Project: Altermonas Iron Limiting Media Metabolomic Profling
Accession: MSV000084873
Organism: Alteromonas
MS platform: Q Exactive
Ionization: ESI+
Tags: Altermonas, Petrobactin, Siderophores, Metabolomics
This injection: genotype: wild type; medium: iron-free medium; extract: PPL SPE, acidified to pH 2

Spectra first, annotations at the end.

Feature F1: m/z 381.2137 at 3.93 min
top [above 60% of base peak]: 110.072 [C5H8N3+] 222.124 [C11H16N3O2+]
high [25-60%]: 250.119 [C12H16N3O3+] 381.214 [precursor]
mid [5-25%]: 86.097 [C5H12N+] 268.129 [C12H18N3O4+]
low [below 5%]: 85.065 156.077 194.129 335.208 363.204
Feature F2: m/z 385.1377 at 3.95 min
top [above 60% of base peak]: 285.121 [C14H18N2NaO3+]
high [25-60%]: 188.068 [C9H11NNaO2+] 385.136 [precursor]
mid [5-25%]: 86.097 [C5H12N+] 113.071 [C5H9N2O+] 138.053 [C5H9NNaO2+] 141.066 [C6H9N2O2+] 238.069 [C9H13NNaO5+] 296.139 342.146
low [below 5%]: 112.076 120.081 183.149 208.039 225.066 [C13H9N2O2+] 226.155 254.150
Feature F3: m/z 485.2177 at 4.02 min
top [above 60% of base peak]: 243.113 [C14H15N2O2+]
mid [5-25%]: 151.050 [C7H7N2O2+] 152.058 [C7H8N2O2+•] 187.123 [C12H15N2+] 215.118 [C13H15N2O+]
low [below 5%]: 86.097
Feature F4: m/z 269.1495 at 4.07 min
top [above 60% of base peak]: 110.060 [C6H8NO+]
high [25-60%]: 86.097 [C5H12N+] 138.055 [C7H8NO2+] 166.123 [C10H16NO+] 228.143 269.150 [precursor]
mid [5-25%]: 82.066 [C5H8N+] 86.061 [C4H8NO+] 87.100 112.076 [C6H10NO+] 128.071 [C6H10NO2+] 132.102 [C6H14NO2+] 152.107 [C9H14NO+] 156.066 [C7H10NO3+] 198.113 [C10H16NO3+ (C3H5NO lost)] 223.144 [C12H19N2O2+ (CH2O2 lost)] 228.178 251.139 [C13H19N2O3+ (H2O lost)]
Feature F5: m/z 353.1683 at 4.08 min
top [above 60% of base peak]: 353.168 [precursor]
high [25-60%]: 178.123 [C11H16NO+] 240.084 [C9H15NNaO5+] 253.152 [C11H22N2NaO3+] 307.165 307.202
mid [5-25%]: 86.097 [C5H12N+] 122.060 [C7H8NO+] 140.069 [C5H11NNaO2+] 154.084 [C6H13NNaO2+] 164.107 [C10H14NO+] 194.117 [C11H16NO2+] 208.116 208.134 [C12H18NO2+] 220.170 [C14H22NO+] 224.128 [C12H18NO3+] 254.100 [C10H17NNaO5+ (C5H9NO lost)] 266.175 [C15H24NO3+ (H2NNaO3 lost)]
Feature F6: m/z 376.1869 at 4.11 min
top [above 60% of base peak]: 359.161 [C19H23N2O5+ (NH3 lost)]
high [25-60%]: 124.076 [C7H10NO+]
mid [5-25%]: 86.097 [C5H12N+] 120.081 [C8H10N+] 152.071 [C8H10NO2+] 180.066 [C9H10NO3+] 197.092 [C9H13N2O3+] 277.155 [C15H21N2O3+ (C4H5NO2 lost)] 299.139 [C17H19N2O3+ (C2H7NO2 lost)] 376.188 [precursor]
low [below 5%]: 81.034 100.040 170.081 [C8H12NO3+] 180.102 [C10H14NO2+] 202.087 235.108 330.183
Feature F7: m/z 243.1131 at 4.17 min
top [above 60% of base peak]: 187.123 [C12H15N2+ (C2O2 lost)] 215.118 [C13H15N2O+ (CO lost)]
high [25-60%]: 160.112 [C11H14N+ (C3HNO2 lost)] 243.113 [precursor]
mid [5-25%]: 91.055 [C7H7+] 152.058 [C7H8N2O2+•] 170.096 [C12H12N+ (C2H3NO2 lost)]
low [below 5%]: 114.055 151.050 197.108 [C13H13N2+ (CH2O2 lost)]
Feature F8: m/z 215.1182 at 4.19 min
top [above 60% of base peak]: 187.123 [C12H15N2+ (CO lost)] 215.118 [precursor]
high [25-60%]: 160.112 [C11H14N+ (C2HNO lost)]
mid [5-25%]: 91.055 [C7H7+] 139.087 [C7H11N2O+ (C6H4 lost)] 170.097 [C12H12N+ (CH3NO lost)]
low [below 5%]: 103.055 114.055 121.076 [C7H9N2+ (C6H6O lost)] 124.063 151.075 197.108 [C13H13N2+ (H2O lost)]
Feature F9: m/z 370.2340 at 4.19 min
top [above 60% of base peak]: 98.061 [C5H8NO+] 126.055 [C6H8NO2+] 211.144 [C11H19N2O2+]
high [25-60%]: 140.071 [C7H10NO2+]
mid [5-25%]: 86.097 [C5H12N+] 112.076 [C6H10NO+] 116.071 [C5H10NO2+] 239.139 [C12H19N2O3+]
low [below 5%]: 132.102 [C6H14NO2+] 143.082 [C6H11N2O2+] 215.139 253.155 352.223
Feature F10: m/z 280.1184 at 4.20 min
top [above 60% of base peak]: 115.039 [C5H7O3+] 120.081 [C8H10N+]
high [25-60%]: 202.086 [C12H12NO2+ (C2H6O3 lost)]
mid [5-25%]: 87.045 [C4H7O2+] 101.024 [C4H5O3+] 121.085 135.092 166.086 [C9H12NO2+] 180.102 [C10H14NO2+] 220.097 [C12H14NO3+ (C2H4O2 lost)] 230.081 [C13H12NO3+ (CH6O2 lost)] 234.112 [C13H16NO3+ (CH2O2 lost)] 248.092 [C13H14NO4+ (CH4O lost)]
low [below 5%]: 86.097 [C5H12N+] 121.065 131.049 [C9H7O+] 234.161 262.108 [C14H16NO4+ (H2O lost)]
Feature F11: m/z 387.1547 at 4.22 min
top [above 60% of base peak]: 212.107 [C14H14NO+]
mid [5-25%]: 258.113 [C15H16NO3+] 341.150 [C19H21N2O4+ (CH2O2 lost)] 387.155 [precursor]
low [below 5%]: 184.112 197.084 295.144
Feature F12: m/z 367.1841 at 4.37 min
top [above 60% of base peak]: 367.183 [precursor]
high [25-60%]: 254.100 [C10H17NNaO5+]
mid [5-25%]: 86.097 [C5H12N+] 155.032 [C5H8NaO4+] 192.138 [C12H18NO+] 208.111 238.144 [C13H20NO3+] 268.116 [C11H19NNaO5+ (C5H9NO lost)] 321.181 335.158 [C15H24N2NaO5+ (CH4O lost)]
low [below 5%]: 120.081 136.076 [C8H10NO+] 154.084 [C6H13NNaO2+] 192.101 208.094 [C9H15NNaO3+] 236.086 251.118 267.167 [C12H24N2NaO3+]
Feature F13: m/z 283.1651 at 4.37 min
top [above 60% of base peak]: 86.097 [C5H12N+] 124.040 [C6H6NO2+]
high [25-60%]: 132.102 [C6H14NO2+] 138.091 [C8H12NO+] 152.034 [C7H6NO3+] 283.165 [precursor]
mid [5-25%]: 94.029 [C5H4NO+] 110.097 [C7H12N+] 124.076 [C7H10NO+] 126.055 [C6H8NO2+] 138.055 [C7H8NO2+] 140.107 [C8H14NO+] 156.102 [C8H14NO2+] 166.123 [C10H16NO+] 180.139 [C11H18NO+] 184.097 [C9H14NO3+ (C5H9NO lost)] 237.160 [C13H21N2O2+ (CH2O2 lost)] 242.158
Feature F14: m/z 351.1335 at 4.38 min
top [above 60% of base peak]: 235.123 [C16H15N2+] 278.118 [C18H16NO2+ (C2H3NO2 lost)]
high [25-60%]: 232.112 [C17H14N+] 234.128 [C17H16N+]
mid [5-25%]: 118.065 [C8H8N+] 130.065 [C9H8N+] 219.104 233.120 244.112 [C18H14N+] 259.123 [C18H15N2+ (C2H4O4 lost)] 260.107 [C18H14NO+ (C2H5NO3 lost)] 270.091 [C19H12NO+ (CH7NO3 lost)] 272.107 [C19H14NO+ (CH5NO3 lost)] 305.128 [C19H17N2O2+ (CH2O2 lost)] 333.123 [C20H17N2O3+ (H2O lost)] 334.108 [C20H16NO4+ (NH3 lost)] 351.133 [precursor]
low [below 5%]: 218.096
Feature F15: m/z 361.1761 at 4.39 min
top [above 60% of base peak]: 152.107 [C9H14NO+]
high [25-60%]: 202.086 [C12H12NO2+]
mid [5-25%]: 86.061 [C4H8NO+] 86.097 [C5H12N+] 96.045 [C5H6NO+] 98.061 [C5H8NO+] 136.076 [C8H10NO+] 154.123 [C9H16NO+] 165.055 [C9H9O3+] 180.102 [C10H14NO2+] 248.092 [C13H14NO4+] 361.176 [precursor]
low [below 5%]: 83.050 124.112 126.055 [C6H8NO2+] 182.081 [C9H12NO3+] 315.170
Feature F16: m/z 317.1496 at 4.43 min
top [above 60% of base peak]: 201.139 [C13H17N2+] 244.133 [C15H18NO2+ (C2H3NO2 lost)]
high [25-60%]: 156.081 [C11H10N+] 188.071 [C11H10NO2+] 202.086 [C12H12NO2+]
mid [5-25%]: 86.097 [C5H12N+] 118.066 [C8H8N+] 130.065 [C9H8N+] 170.060 [C11H8NO+] 198.128 [C14H16N+] 226.123 [C15H16NO+ (C2H5NO3 lost)] 240.066 [C14H10NO3+ (C3H11NO lost)] 254.117 [C16H16NO2+ (CH5NO2 lost)] 271.144 [C16H19N2O2+ (CH2O2 lost)] 299.139 [C17H19N2O3+ (H2O lost)] 300.123 [C17H18NO4+ (NH3 lost)] 317.150 [precursor]
low [below 5%]: 132.102 [C6H14NO2+]
Feature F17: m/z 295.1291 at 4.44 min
top [above 60% of base peak]: 181.061 [C8H9N2O3+] 249.123 [C13H17N2O3+ (CH2O2 lost)]
high [25-60%]: 182.045 [C8H8NO4+] 254.136
mid [5-25%]: 136.076 [C8H10NO+] 154.050 [C7H8NO3+] 163.050 [C8H7N2O2+] 231.113 [C13H15N2O2+ (CH2O2 + H2O lost)] 295.128 [precursor]
low [below 5%]: 86.097 [C5H12N+] 108.045 141.052 164.034 182.079 193.060 [C9H9N2O3+] 259.108 277.118
Feature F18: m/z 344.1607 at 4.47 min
top [above 60% of base peak]: 86.097 [C5H12N+] 185.071 [C11H9N2O+]
high [25-60%]: 203.082 [C11H11N2O2+] 231.077 [C12H11N2O3+] 298.155 [C17H20N3O2+ (CH2O2 lost)] 344.161 [precursor]
mid [5-25%]: 185.165 199.181 213.123 [C10H17N2O3+] 299.197
low [below 5%]: 87.100 100.040 120.081 132.102 [C6H14NO2+] 158.060 168.102 185.129 [C9H17N2O2+] 327.193
Feature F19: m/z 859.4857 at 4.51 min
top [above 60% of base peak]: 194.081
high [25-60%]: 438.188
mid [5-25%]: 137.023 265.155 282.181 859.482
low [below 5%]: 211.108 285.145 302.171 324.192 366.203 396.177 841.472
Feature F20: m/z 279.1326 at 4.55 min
top [above 60% of base peak]: 120.081 [C8H10N+] 279.132 [precursor]
high [25-60%]: 86.097 [C5H12N+]
mid [5-25%]: 166.086 233.165
low [below 5%]: 132.102 [C6H14NO2+] 149.024 191.127 233.129 [C13H17N2O2+ (CH2O2 lost)] 238.142

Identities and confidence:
F1 (381.2137): Ion C18H29N4O5+, likely [M+H]+ of C18H28N4O5; structure open. Class: Carboxylic acids and derivatives.
F2 (385.1377): Ion C18H22N2NaO6+, likely [M+Na]+ of C18H22N2O6; structure open. This ion alone may not settle the call. Estimated probability 0.92.
F3 (485.2177): Ion formula C28H29N4O4+; adduct and structure open. Estimated probability 0.92.
F4 (269.1495): Ion C13H21N2O4+, likely [M+H]+ of C13H20N2O4; structure open. Estimated probability 0.78.
F5 (353.1683): Ion formula C15H26N2NaO6+; adduct and structure open. This ion alone may not settle the call. Estimated probability 0.93.
F6 (376.1869): Ion C19H26N3O5+, likely [M+H]+ of C19H25N3O5; structure open.
Chance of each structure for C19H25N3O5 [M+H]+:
  COC(=O)C(Cc1ccccc1)NC(=O)C1CCCN1C(=O)CCC(N)=O (in silico) 12%
  none of these 88%
F7 (243.1131): Ion formula C14H15N2O2+; adduct and structure open.
F8 (215.1182): Ion formula C13H15N2O+; adduct and structure open. Estimated probability 0.97.
F9 (370.2340): Ion C18H32N3O5+, likely [M+H]+ of C18H31N3O5; structure open.
Chance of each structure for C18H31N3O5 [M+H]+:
  CCC(C)C(NC(=O)C1CCCN1C=O)C(=O)NC(CC(C)C)C(=O)O (in silico) 6%
  CCC(C)C(NC(=O)C(NC(=O)C1CCCN1C=O)C(C)CC)C(=O)O (in silico) 6%
  none of these 88%
F10 (280.1184): Ion C14H18NO5+, likely [M+H]+ of C14H17NO5; structure open. Class: Carboxylic acids and derivatives. Estimated probability 0.98.
Chance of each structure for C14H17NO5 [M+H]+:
  2-[(4-methoxy-4-oxobutanoyl)amino]-3-phenylpropanoic acid, COC(=O)CCC(=O)NC(Cc1ccccc1)C(=O)O (in silico) 19%
  none of these 81%
F11 (387.1547): Ion C20H23N2O6+, likely [M+H]+ of C20H22N2O6; structure open.
Chance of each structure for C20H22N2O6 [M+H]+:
  Cc1ccc(C(=O)c2ccc(CC(=O)NC(CCC(=O)O)C(=O)O)n2C)cc1 45%
  none of these 55%
F12 (367.1841): Ion C16H28N2NaO6+, likely [M+Na]+ of C16H28N2O6; structure open. Estimated probability 0.95.
F13 (283.1651): Ion C14H23N2O4+, likely [M+H]+ of C14H22N2O4; structure open.
F14 (351.1335): Ion C20H19N2O4+, likely [M+H]+ of C20H18N2O4; structure open.
F15 (361.1761): Ion formula C19H25N2O5+; adduct and structure open. Estimated probability 0.96.
F16 (317.1496): Ion formula C17H21N2O4+; adduct and structure open.
F17 (295.1291): Ion C14H19N2O5+, likely [M+H]+ of C14H18N2O5; structure open. Estimated probability 1.00.
F18 (344.1607): Ion C18H22N3O4+, likely [M+H]+ of C18H21N3O4; structure open.
F19 (859.4857): Unknown.
F20 (279.1326): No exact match. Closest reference: Bestatin, CC(C)CC(NC(=O)C(O)C(N)Cc1ccccc1)C(=O)O ([M+H]+ 309.1809), shifted by -30.0470 (-C2H6). Formula C14H18N2O4, [M+H]+. The scaffold is a hypothesis.
